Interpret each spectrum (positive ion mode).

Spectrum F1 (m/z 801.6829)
97.059/5
117.098/6
124.998/7 [C4HN2O3+]
126.852/7
163.149/6 [C12H19+]
176.120/6
184.072/100
185.075/20
229.021/7
247.245/5
254.137/5
265.247/6
308.291/12
348.920/5
363.294/5
411.228/6
433.358/5
439.049/6
471.175/5
504.050/5
549.293/6
597.160/5
606.567/6
659.595/5
661.605/10
661.725/5
662.605/11
801.672/5
SM 41:1;O2, C46H93N2O6P, [M+H]+; sphingomyelin by its class-specific fragments. Sum composition; the individual chains are not resolved. Elutes at 8.0 min.

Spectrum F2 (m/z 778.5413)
125.000/4
146.982/50 [C4H4O4P+]
184.074/100
185.078/3
263.238/3
439.223/2
465.239/3
573.491/17
574.493/6
595.474/45
596.476/13
597.480/4
719.464/26 [C41H68O8P+]
720.471/15
721.473/3
778.538/44 [C44H77NO8P+ (precursor)]
Likely formula C44H76NO8P ([M+H]+, ion C44H77NO8P+). Class: Glycerophospholipids. Elutes at 11.5 min.

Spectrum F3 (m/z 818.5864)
109.099/2
125.000/3
135.121/3
184.073/100
185.076/8
186.076/5
247.241/3
295.297/2
339.287/3
341.309/2
382.332/3
449.306/2
631.565/4
633.579/25 [C41H77O4+]
634.582/17 [C37H81NO4P+]
635.581/5
716.482/2
816.570/7
Likely formula C44H84NO10P ([M+H]+, ion C44H85NO10P+). Elutes at 9.5 min.

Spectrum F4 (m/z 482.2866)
95.082/6
104.113/4
109.101/6 [C8H13+]
111.039/4
112.119/5
118.084/8
121.100/6 [C9H13+]
123.046/4
123.115/6 [C9H15+]
151.147/4 [C11H19+]
153.092/5
155.007/7
167.069/4 [C9H11O3+]
184.068/6
186.127/4 [C13H16N+]
239.238/6 [C16H31O+]
257.245/7 [C16H33O2+]
280.294/8
282.281/7
308.294/13 [C20H38NO+]
309.298/5
339.288/37 [C21H39O3+]
340.289/24
341.268/100 [C20H37O4+]
342.271/26
377.297/4
478.325/5
480.286/4
Composition C22H45NO8P+; not identified further. Elutes at 6.3 min.

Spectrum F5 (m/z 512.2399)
99.054/5 [C4H7N2O+]
129.064/10
130.050/26 [C5H8NO3+]
131.046/5 [C4H7N2O3+]
147.082/5
151.021/5 [C8H7OS+]
177.033/13
181.067/64 [C10H13OS+]
182.070/11
183.068/7 [C6H15O4S+]
184.070/5
224.109/10 [C12H18NOS+]
237.130/100 [C14H21OS+]
238.133/23
239.125/6 [C8H19N2O6+]
254.050/5
263.144/32
264.149/6
280.172/30 [C16H26NOS+]
281.173/6
281.206/5
327.134/6
383.198/15 [C19H31N2O4S+]
384.205/5 [C16H34NO7S+]
385.203/5
437.139/5
437.215/15
438.207/7 [C21H32N3O5S+]
Likely formula C24H37N3O7S ([M+H]+, ion C24H38N3O7S+). Elutes at 3.8 min.
Ranked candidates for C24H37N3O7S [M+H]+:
  CC(C)(C)c1cc(SCC(NC(=O)CCC(N)C(=O)O)C(=O)NCC(=O)O)cc(C(C)(C)C)c1O (in silico) (0.23)
  none of these (0.77)

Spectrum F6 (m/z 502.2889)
104.107/10 [C5H14NO+]
107.085/6 [C8H11+]
120.965/18
121.098/7
135.121/11
136.928/6
145.995/8
184.071/18
195.001/6 [C3H9NaO6P+]
197.118/6 [C11H17O3+]
210.964/9
248.920/6
254.933/7
309.119/7
339.289/47
340.294/19
355.156/7
361.271/14 [C21H38NaO3+]
362.286/6
363.280/11
365.265/8
379.283/11
441.239/11 [C21H39NaO6P+]
457.198/7
459.248/100 [C21H41NaO7P+]
460.248/23
475.210/17
502.286/15 [C23H46NNaO7P+ (precursor)]
Composition C23H46NNaO7P+; not identified further. Class: Glycerophospholipids. Elutes at 6.2 min.

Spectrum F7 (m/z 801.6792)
98.074/4
125.001/4
126.099/4
145.081/4
149.136/5
184.072/100
185.077/16
187.153/5
285.182/4
306.977/4
320.275/4
337.280/4
338.280/5 [C17H41NO3P+]
341.299/5
352.188/4
363.195/4
369.167/4
401.197/4
457.324/4
476.514/4 [C33H66N+]
477.218/4
600.652/4
620.584/4
622.034/5
628.497/4
659.593/5
661.614/15
662.602/12
Level 3: SM 41:1;O2 | C46H93N2O6P | [M+H]+. Elutes at 8.4 min.

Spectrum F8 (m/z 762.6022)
184.072/100
185.077/10
186.074/6
247.241/7 [C18H31+]
252.265/12
264.265/43
265.253/9 [C18H33O+]
282.276/75
283.281/17
300.288/34 [C18H38NO2+]
301.292/13
337.274/8 [C21H37O3+]
467.371/11 [C28H51O5+]
495.397/7
546.523/10 [C36H68NO2+]
548.527/6
564.531/22 [C36H70NO3+]
565.533/13 [C40H69O+]
577.513/10 [C37H69O4+]
578.516/6 [C36H68NO4+]
582.540/90
583.544/41
584.544/13
590.383/6
600.552/65 [C36H74NO5+]
601.554/19
623.502/14 [C34H72O7P+]
760.576/6
phosphatidylcholine; PC 34:0; C42H84NO8P; [M+H]+. Only the total of carbons and double bonds is known. Elutes at 11.5 min.

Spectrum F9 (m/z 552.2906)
95.085/3
107.086/2
111.117/2
119.086/3
120.965/7
121.101/4 [C9H13+]
123.113/2
135.116/6 [C10H15+]
149.132/2
164.008/7
183.004/3
184.072/5
247.242/3
265.250/4 [C18H33O+]
306.277/4
345.208/3
352.282/6 [C21H38NO3+]
353.286/4
367.284/100 [C22H39O4+]
368.285/20
369.287/4
391.282/13 [C24H39O4+]
392.286/4
413.263/3
511.243/5
Composition C25H47NO10P+; not identified further. Elutes at 6.3 min.

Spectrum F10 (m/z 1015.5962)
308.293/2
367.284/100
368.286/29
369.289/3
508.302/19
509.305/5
Composition C48H93N2O16P2+; not identified further. Elutes at 6.5 min.
Ranked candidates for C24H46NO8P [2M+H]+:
  CCCCCCCCC=CCCCCCCCC(=O)OCC(COP(=O)(O)OCCN)OC=O (in silico) (0.13)
  CCCCCCCCC=CCCCCCCCC(=O)OC(COC=O)COP(=O)(O)OCCN (in silico) (0.08)
  none of these (0.79)

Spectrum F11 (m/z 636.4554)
90.870/5
97.948/5
98.007/5
124.998/8
127.067/5
155.108/5
166.069/5
183.969/6
184.072/100
185.074/14
186.076/9
223.978/7
267.256/5
301.112/5
351.174/7
356.187/5
369.282/5
426.147/5
430.165/5
465.332/5 [C24H50O6P+]
493.384/6 [C30H53O5+]
494.475/5
497.278/7
497.384/21
498.384/9
553.298/5
634.436/6
636.457/11 [C33H67NO8P+ (precursor)]
Fragments are those of a phosphatidylcholine. Mass fits PC 25:0, C33H66NO8P, as [M+H]+. Elutes at 7.8 min.

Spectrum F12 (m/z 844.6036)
97.102/4 [C7H13+]
109.067/4
109.096/4
142.052/5
148.135/4
161.132/5 [C12H17+]
179.137/4
181.047/5
184.073/100
185.077/12
207.997/8
247.238/7
265.254/9 [C18H33O+]
352.284/8 [C21H38NO3+]
371.957/5
417.269/4
424.188/4
427.391/4 [C30H51O+]
437.256/5
454.791/5
528.223/4
657.577/9
659.595/52 [C43H79O4+]
660.598/31
661.603/18
662.609/9 [C42H80NO4+]
842.649/6
842.667/7
phosphatidylserine; PS 40:2; C46H86NO10P; [M+H]+. Sum composition; the individual chains are not resolved. Elutes at 10.0 min.

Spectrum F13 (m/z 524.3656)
104.105/19 [C5H14NO+]
124.998/7
166.061/2
184.071/100
185.074/6
258.107/2
341.301/4
506.354/4
524.365/14 [C26H55NO7P+ (precursor)]
Composition C26H55NO7P+; not identified further. Class: Glycerophospholipids. Elutes at 6.8 min.

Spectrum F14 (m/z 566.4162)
95.085/24 [C7H11+]
98.986/9
109.096/15
155.007/20
173.017/13
177.110/8
210.955/9
217.950/8
266.279/8
302.189/8
326.984/8
327.019/10
329.165/10
364.169/9
373.953/8
389.255/8
394.406/20 [C26H52NO+]
395.398/24
399.252/8 [C18H40O7P+]
425.398/100 [C27H53O3+]
425.514/8
426.401/29
426.443/14
427.399/10
428.406/8
434.440/11
444.103/8
563.415/8
Fragments are those of a lysophosphatidylethanolamine. Mass fits LPE 24:0, C29H60NO7P, as [M+H]+. Elutes at 9.6 min.

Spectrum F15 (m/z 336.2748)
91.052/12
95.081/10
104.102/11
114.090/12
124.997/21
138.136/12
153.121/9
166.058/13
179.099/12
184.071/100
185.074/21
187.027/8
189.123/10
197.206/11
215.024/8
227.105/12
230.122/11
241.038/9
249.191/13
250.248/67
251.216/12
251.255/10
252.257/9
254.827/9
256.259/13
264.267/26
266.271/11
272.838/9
No annotation. Elutes at 10.3 min.

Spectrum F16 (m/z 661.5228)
91.054/3
121.023/3
121.067/3
124.967/3
124.999/4
128.070/3
133.097/3
135.081/3
146.064/3
161.096/17 [C11H13O+]
162.096/4
173.099/4
174.094/3
184.019/3
184.072/100
185.076/12
185.898/3
222.978/3
253.148/4
254.247/3
264.265/4
290.974/3
313.213/4
334.218/3
375.182/3
494.389/3
519.431/3
520.424/3
sphingomyelin; SM 31:1;O2; C36H73N2O6P; [M+H]+. Only the total of carbons and double bonds is known. Elutes at 9.3 min.

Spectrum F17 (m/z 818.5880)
98.983/6 [H4O4P+]
127.143/7
149.133/6 [C11H17+]
155.012/6
159.117/7 [C12H15+]
168.071/8
184.072/100
185.076/15
189.086/9
201.160/7
277.205/9
295.164/7 [C13H28O5P+]
339.285/13
340.285/10 [C20H38NO3+]
340.660/7
341.784/6
387.066/6
410.926/7
411.281/9
425.210/9
451.287/6
546.869/8
631.574/9 [C38H80O4P+]
632.565/8
633.577/63 [C41H77O4+]
634.585/25 [C37H81NO4P+]
635.582/17
674.617/16
PS 38:1, C44H84NO10P, [M+H]+; phosphatidylserine by its class-specific fragments. Sum composition; the individual chains are not resolved. Elutes at 8.0 min.

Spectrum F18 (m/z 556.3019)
91.053/4
93.071/2
95.085/2
103.037/3
105.067/7
107.086/3
109.100/3
117.068/8
119.084/6
121.101/4 [C9H13+]
125.094/2
129.068/4 [C10H9+]
131.084/12 [C10H11+]
133.101/3
143.083/3
145.100/6 [C11H13+]
147.116/4 [C11H15+]
159.116/5 [C12H15+]
161.132/4
171.115/2
175.149/3
185.131/2
201.162/4 [C15H21+]
244.057/3
356.293/5 [C24H38NO+]
415.283/100 [C26H39O4+]
416.286/30
417.287/4
Composition C28H47NO8P+; not identified further. Elutes at 6.3 min.

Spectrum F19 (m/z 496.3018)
95.086/6 [C7H11+]
97.100/4
104.103/5
109.099/11
123.117/3
124.016/4
151.148/3
155.009/4 [C3H8O5P+]
161.139/3
165.158/5
166.060/4
184.074/7
185.073/5
191.103/3
235.242/4
253.254/4
279.265/4
291.277/3
296.292/9 [C19H38NO+]
297.196/3
352.289/3
353.301/5
354.307/4
355.283/100 [C21H39O4+]
355.342/8
356.288/24
357.286/3
385.124/3
Composition C23H47NO8P+; not identified further. Class: Glycerophospholipids. Elutes at 6.5 min.

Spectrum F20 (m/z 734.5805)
184.074/13
252.270/6 [C17H34N+]
264.269/27 [C18H34N+]
265.255/9
266.258/3
270.278/3
272.259/10 [C16H34NO2+]
273.263/2
282.280/69 [C18H36NO+]
283.283/14
300.291/29 [C18H38NO2+]
301.294/6
314.269/4 [C18H36NO3+]
318.301/4
344.279/2
518.495/5
519.498/2
536.505/21 [C34H66NO3+]
537.507/7
554.517/100 [C34H68NO4+]
555.519/38
556.524/9
572.527/39 [C34H70NO5+]
573.530/15
574.532/4
Likely formula C40H79NO10 ([M+H]+, ion C40H80NO10+). Elutes at 10.6 min.

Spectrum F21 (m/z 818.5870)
121.103/3
124.999/4
135.119/2
155.007/3
163.146/2
184.073/100
185.077/8
186.077/4
265.255/3
295.300/3
339.293/2
352.284/3
364.264/3
369.332/2
535.430/4
617.505/3
631.556/5
632.574/5 [C37H79NO4P+]
633.582/33 [C41H77O4+]
634.483/3
634.584/11
635.454/4
635.591/3
673.607/4
815.704/3
816.564/3
Fragments are those of a phosphatidylserine. Mass fits PS 38:1, C44H84NO10P, as [M+H]+. Elutes at 9.9 min.

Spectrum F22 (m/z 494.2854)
109.101/2
111.080/3
111.118/2
121.101/2
135.115/9
137.131/2
149.132/5 [C11H17+]
151.148/2
165.046/2
184.072/11
191.180/2
219.138/2
233.229/2
235.169/3
251.235/5 [C17H31O+]
257.149/7 [C10H26O5P+]
258.152/4
275.161/3
294.278/8 [C19H36NO+]
295.280/2
339.288/3
353.267/100 [C21H37O4+]
354.270/17
355.275/4
475.207/2
Composition C23H45NO8P+; not identified further. Elutes at 6.1 min.

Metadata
Source: Homo sapiens
Mass spectrometer: maXis
This injection: material: gastrointestinal mucosal biopsy or stool; method: organic extract, maXis
Title: Human dataset
MassIVE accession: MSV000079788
